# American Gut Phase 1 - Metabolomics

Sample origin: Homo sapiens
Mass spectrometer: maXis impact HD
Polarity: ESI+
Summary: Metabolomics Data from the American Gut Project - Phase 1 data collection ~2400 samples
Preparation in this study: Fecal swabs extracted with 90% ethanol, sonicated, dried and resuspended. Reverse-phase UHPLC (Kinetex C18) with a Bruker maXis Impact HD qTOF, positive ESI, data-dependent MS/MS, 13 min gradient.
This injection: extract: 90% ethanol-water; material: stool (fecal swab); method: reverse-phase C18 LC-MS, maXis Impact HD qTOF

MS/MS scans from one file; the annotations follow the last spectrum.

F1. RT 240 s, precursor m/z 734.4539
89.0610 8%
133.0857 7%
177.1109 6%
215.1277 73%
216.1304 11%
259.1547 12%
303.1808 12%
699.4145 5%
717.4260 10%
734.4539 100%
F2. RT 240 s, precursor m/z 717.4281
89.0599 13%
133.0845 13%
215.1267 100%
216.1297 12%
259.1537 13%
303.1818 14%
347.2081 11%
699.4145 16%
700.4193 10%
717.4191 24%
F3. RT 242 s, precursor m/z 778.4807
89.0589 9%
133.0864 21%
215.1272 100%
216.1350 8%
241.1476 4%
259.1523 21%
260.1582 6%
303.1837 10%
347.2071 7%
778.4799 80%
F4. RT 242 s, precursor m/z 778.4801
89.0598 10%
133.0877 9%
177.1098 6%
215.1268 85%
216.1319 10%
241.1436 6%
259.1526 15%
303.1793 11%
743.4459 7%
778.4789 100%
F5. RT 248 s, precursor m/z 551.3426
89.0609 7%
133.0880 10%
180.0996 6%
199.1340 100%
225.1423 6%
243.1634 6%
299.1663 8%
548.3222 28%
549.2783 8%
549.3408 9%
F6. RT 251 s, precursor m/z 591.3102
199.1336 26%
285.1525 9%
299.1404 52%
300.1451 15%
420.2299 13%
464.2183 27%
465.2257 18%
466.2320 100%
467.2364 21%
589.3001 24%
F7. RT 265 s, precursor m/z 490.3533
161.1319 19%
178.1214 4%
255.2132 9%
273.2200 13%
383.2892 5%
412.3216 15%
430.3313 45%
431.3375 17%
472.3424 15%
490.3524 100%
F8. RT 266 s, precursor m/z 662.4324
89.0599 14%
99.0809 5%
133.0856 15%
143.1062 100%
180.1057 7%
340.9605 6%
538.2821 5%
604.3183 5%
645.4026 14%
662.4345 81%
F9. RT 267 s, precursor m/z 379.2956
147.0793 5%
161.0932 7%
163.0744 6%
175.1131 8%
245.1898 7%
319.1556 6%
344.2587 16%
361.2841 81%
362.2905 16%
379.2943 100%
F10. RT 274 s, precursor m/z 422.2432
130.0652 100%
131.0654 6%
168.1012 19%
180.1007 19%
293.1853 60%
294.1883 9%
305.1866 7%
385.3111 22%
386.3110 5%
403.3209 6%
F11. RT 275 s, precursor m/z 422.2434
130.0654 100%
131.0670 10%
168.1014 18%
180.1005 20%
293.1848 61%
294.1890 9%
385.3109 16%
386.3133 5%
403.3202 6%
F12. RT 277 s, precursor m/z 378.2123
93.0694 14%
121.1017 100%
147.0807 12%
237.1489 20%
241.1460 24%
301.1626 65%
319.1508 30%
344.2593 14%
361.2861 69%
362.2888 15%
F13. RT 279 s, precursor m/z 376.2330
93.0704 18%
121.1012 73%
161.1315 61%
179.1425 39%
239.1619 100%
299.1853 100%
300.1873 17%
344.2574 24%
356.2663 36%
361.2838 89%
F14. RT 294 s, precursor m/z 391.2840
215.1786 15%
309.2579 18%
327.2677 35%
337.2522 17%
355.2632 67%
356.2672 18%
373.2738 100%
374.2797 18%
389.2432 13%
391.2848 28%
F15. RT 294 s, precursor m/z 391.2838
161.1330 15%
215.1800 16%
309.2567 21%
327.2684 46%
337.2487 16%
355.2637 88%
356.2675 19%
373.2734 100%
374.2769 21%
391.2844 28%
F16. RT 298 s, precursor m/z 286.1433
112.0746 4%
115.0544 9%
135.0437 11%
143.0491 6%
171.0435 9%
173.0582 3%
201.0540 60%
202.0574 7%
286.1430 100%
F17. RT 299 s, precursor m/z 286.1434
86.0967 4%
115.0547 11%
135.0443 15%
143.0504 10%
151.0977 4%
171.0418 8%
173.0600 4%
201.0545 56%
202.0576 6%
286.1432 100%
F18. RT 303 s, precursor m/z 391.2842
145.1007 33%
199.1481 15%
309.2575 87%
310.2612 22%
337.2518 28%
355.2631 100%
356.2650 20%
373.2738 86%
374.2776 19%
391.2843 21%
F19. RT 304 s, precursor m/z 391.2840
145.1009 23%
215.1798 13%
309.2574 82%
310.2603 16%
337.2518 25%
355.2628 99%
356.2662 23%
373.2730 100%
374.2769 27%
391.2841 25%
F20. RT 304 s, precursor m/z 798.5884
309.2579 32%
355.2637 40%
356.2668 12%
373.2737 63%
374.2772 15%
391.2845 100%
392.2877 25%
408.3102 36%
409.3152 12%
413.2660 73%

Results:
F1 (734.4539): Likely formula C33H64O16 ([M+NH4]+, ion C33H68NO16+).
Peak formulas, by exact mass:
- 734.4539: C33H68NO16+ (precursor)
- 717.4260: C33H65O16+ (loss of NH3)
- 699.4145: C33H63O15+ (loss of H2O + NH3)
- 303.1808: C15H27O6+
- 259.1547: C13H23O5+
- 215.1277: C11H19O4+
- 177.1109: C8H17O4+
- 133.0857: C6H13O3+
Possible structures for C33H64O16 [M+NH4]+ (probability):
- 0.19 O=C(O)CCCCCCCC(=O)OCCOCCOCCOCCOCCOCCOCCOCCOCCOCCOCCOCCO (in silico)
- 0.81 not listed
F2 (717.4281): Likely formula C33H64O16 ([M+H]+, ion C33H65O16+).
Peak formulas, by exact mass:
- 717.4191: C33H65O16+ (precursor)
- 699.4145: C33H63O15+ (loss of H2O)
- 259.1537: C13H23O5+
- 215.1267: C11H19O4+
- 89.0599: C4H9O2+
Possible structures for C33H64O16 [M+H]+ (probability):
- 0.21 O=C(O)CCCCCCCC(=O)OCCOCCOCCOCCOCCOCCOCCOCCOCCOCCOCCOCCO (in silico)
- 0.79 not listed
F3 (778.4807): Likely formula C35H68O17 ([M+NH4]+, ion C35H72NO17+). (p = 0.94).
Peak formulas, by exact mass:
- 778.4799: C35H72NO17+ (precursor)
- 347.2071: C17H31O7+
- 259.1523: C13H23O5+
- 215.1272: C11H19O4+
- 133.0864: C6H13O3+
- 89.0589: C4H9O2+
Possible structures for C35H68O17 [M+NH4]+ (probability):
- 0.22 O=C(O)CCCCCCCC(=O)OCCOCCOCCOCCOCCOCCOCCOCCOCCOCCOCCOCCOCCO (in silico)
- 0.78 not listed
F4 (778.4801): Likely formula C35H68O17 ([M+NH4]+, ion C35H72NO17+). (p = 0.94).
Peak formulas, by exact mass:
- 778.4789: C35H72NO17+ (precursor)
- 303.1793: C15H27O6+
- 259.1526: C13H23O5+
- 241.1436: C13H21O4+
- 215.1268: C11H19O4+
- 89.0598: C4H9O2+
Possible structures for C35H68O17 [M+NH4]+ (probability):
- 0.22 O=C(O)CCCCCCCC(=O)OCCOCCOCCOCCOCCOCCOCCOCCOCCOCCOCCOCCOCCO (in silico)
- 0.78 not listed
F5 (551.3426): Not annotated.
F6 (591.3102): Not annotated.
F7 (490.3533): Likely formula C29H47NO5 ([M+H]+, ion C29H48NO5+). (p = 0.92).
Peak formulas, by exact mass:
- 490.3524: C29H48NO5+ (precursor)
- 472.3424: C29H46NO4+ (loss of H2O)
- 430.3313: C27H44NO3+ (loss of C2H4O2)
- 412.3216: C27H42NO2+ (loss of C2H6O3)
- 273.2200: C19H29O+
- 178.1214: C11H16NO+
- 161.1319: C12H17+
Possible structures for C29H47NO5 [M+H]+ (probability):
- 0.15 CC(=O)OC1CC(CO)CNC12OC1CC3C4CCC5CC(O)CCC5(C)C4CCC3(C)C1C2C (in silico)
- 0.03 CC(=O)OC1CCC2(C)C(CCC3C2CCC2(C)C3CC3OC4(NCC(CO)CC4O)C(C)C32)C1 (in silico)
- 0.82 not listed
F8 (662.4324): Ion formula C30H64NO14+; adduct and structure open. (p = 0.93).
Peak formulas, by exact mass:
- 662.4345: C30H64NO14+ (precursor)
- 645.4026: C30H61O14+ (loss of NH3)
- 143.1062: C8H15O2+
- 133.0856: C6H13O3+
- 99.0809: C6H11O+
- 89.0599: C4H9O2+
F9 (379.2956): Likely formula C22H38N2O3 ([M+H]+, ion C22H39N2O3+).
Peak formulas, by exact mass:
- 379.2943: C22H39N2O3+ (precursor)
- 361.2841: C22H37N2O2+ (loss of H2O)
- 344.2587: C22H34NO2+ (loss of H2O + NH3)
- 245.1898: C17H25O+
- 163.0744: C10H11O2+
- 147.0793: C10H11O+
F10 (422.2432): Likely formula C25H31N3O3 ([M+H]+, ion C25H32N3O3+). (p = 0.96).
Peak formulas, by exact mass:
- 305.1866: C17H25N2O3+
- 293.1853: C16H25N2O3+
- 180.1007: C10H14NO2+
- 168.1012: C9H14NO2+
- 130.0652: C9H8N+
F11 (422.2434): Likely formula C25H31N3O3 ([M+H]+, ion C25H32N3O3+).
Peak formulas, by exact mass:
- 293.1848: C16H25N2O3+
- 180.1005: C10H14NO2+
- 168.1014: C9H14NO2+
- 130.0654: C9H8N+
F12 (378.2123): Ion formula C17H32NO8+; adduct and structure open.
Peak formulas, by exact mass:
- 301.1626: C15H25O6+ (loss of C2H7NO2)
- 241.1460: C16H19NO+•
- 237.1489: C14H21O3+
- 147.0807: C10H11O+
- 121.1017: C9H13+
- 93.0694: C7H9+
F13 (376.2330): Likely formula C18H30O7 ([M+NH4]+, ion C18H34NO7+). (p = 0.92).
Peak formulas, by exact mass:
- 299.1853: C16H27O5+ (loss of C2H7NO2)
- 179.1425: C12H19O+
- 161.1315: C12H17+
- 121.1012: C9H13+
- 93.0704: C7H9+
F14 (391.2840): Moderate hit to 12-Ketolithocholic acid, CC12CCC(O)CC1CCC1C2CC(=O)C2(C)C(C(C)CCC(=O)O)CCC12; C24H38O4 as [M+H]+. The formula is firmer than the structure.
Peak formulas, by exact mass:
- 391.2848: C24H39O4+ (precursor)
- 373.2738: C24H37O3+ (loss of H2O)
- 355.2632: C24H35O2+ (loss of 2 H2O)
- 337.2522: C24H33O+ (loss of 3 H2O)
- 327.2677: C23H35O+ (loss of CH2O2 + H2O)
- 309.2579: C23H33+ (loss of CH6O4)
- 215.1786: C16H23+
F15 (391.2838): Formula C24H38O4, ion [M+H]+. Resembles 12-Ketolithocholic acid (CC(CCC(=O)O)C1CCC2C3CCC4CC(O)CCC4(C)C3CC(=O)C12C) but not peak for peak; possibly an isomer.
Peak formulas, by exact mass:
- 391.2844: C24H39O4+ (precursor)
- 373.2734: C24H37O3+ (loss of H2O)
- 355.2637: C24H35O2+ (loss of 2 H2O)
- 327.2684: C23H35O+ (loss of CH2O2 + H2O)
- 309.2567: C23H33+ (loss of CH6O4)
- 215.1800: C16H23+
- 161.1330: C12H17+
F16 (286.1433): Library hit: Piperine; C17H19NO3; [M+H]+; O=C(C=CC=Cc1ccc2c(c1)OCO2)N1CCCCC1.
Peak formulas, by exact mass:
- 286.1430: C17H20NO3+ (precursor)
- 201.0540: C12H9O3+ (piece *C(=O)C=CC=Cc1ccc2c(c1)OCO2)
- 171.0435: C11H7O2+
- 143.0491: C10H7O+
- 135.0437: C8H7O2+
- 115.0544: C9H7+
- 112.0746: C6H10NO+ (piece *C(=O)N1CCCCC1)
F17 (286.1434): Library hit: Piperine; C17H19NO3; [M+H]+; C(C=Cc1ccc2c(c1)OCO2)=CC(=O)N1CCCCC1.
Peak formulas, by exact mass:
- 286.1432: C17H20NO3+ (precursor)
- 201.0545: C12H9O3+ (piece *C(=O)C=CC=Cc1ccc2c(c1)OCO2)
- 173.0600: C11H9O2+ (piece *C=CC=Cc1ccc2c(c1)OCO2)
- 135.0443: C8H7O2+
- 115.0547: C9H7+
- 86.0967: C5H12N+ (piece *N1CCCCC1)
F18 (391.2842): C24H38O4, seen as [M+H]+. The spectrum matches 12-Ketolithocholic acid, CC(CCC(=O)O)C1CCC2C3CCC4CC(O)CCC4(C)C3CC(=O)C12C (MSI level 2). May be an in-source fragment of F20.
Peak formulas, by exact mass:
- 391.2843: C24H39O4+ (precursor)
- 373.2738: C24H37O3+ (loss of H2O)
- 355.2631: C24H35O2+ (loss of 2 H2O)
- 337.2518: C24H33O+ (loss of 3 H2O)
- 309.2575: C23H33+ (loss of CH6O4)
- 199.1481: C15H19+
- 145.1007: C11H13+
F19 (391.2840): C24H38O4, seen as [M+H]+. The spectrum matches 12-Ketolithocholic acid, CC(CCC(=O)O)C1CCC2C3CCC4CC(O)CCC4(C)C3CC(=O)C12C (MSI level 2). Possibly an in-source product of F20.
Peak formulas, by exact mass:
- 391.2841: C24H39O4+ (precursor)
- 373.2730: C24H37O3+ (loss of H2O)
- 355.2628: C24H35O2+ (loss of 2 H2O)
- 337.2518: C24H33O+ (loss of 3 H2O)
- 309.2574: C23H33+ (loss of CH6O4)
- 215.1798: C16H23+
- 145.1009: C11H13+
F20 (798.5884): Ion formula C48H80NO8+; adduct and structure open. Another ion of the same compound would help confirm this. (p = 0.94).
Peak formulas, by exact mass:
- 413.2660: C26H37O4+
- 408.3102: C24H42NO4+
- 391.2845: C24H39O4+
- 373.2737: C24H37O3+
- 355.2637: C24H35O2+
- 309.2579: C23H33+
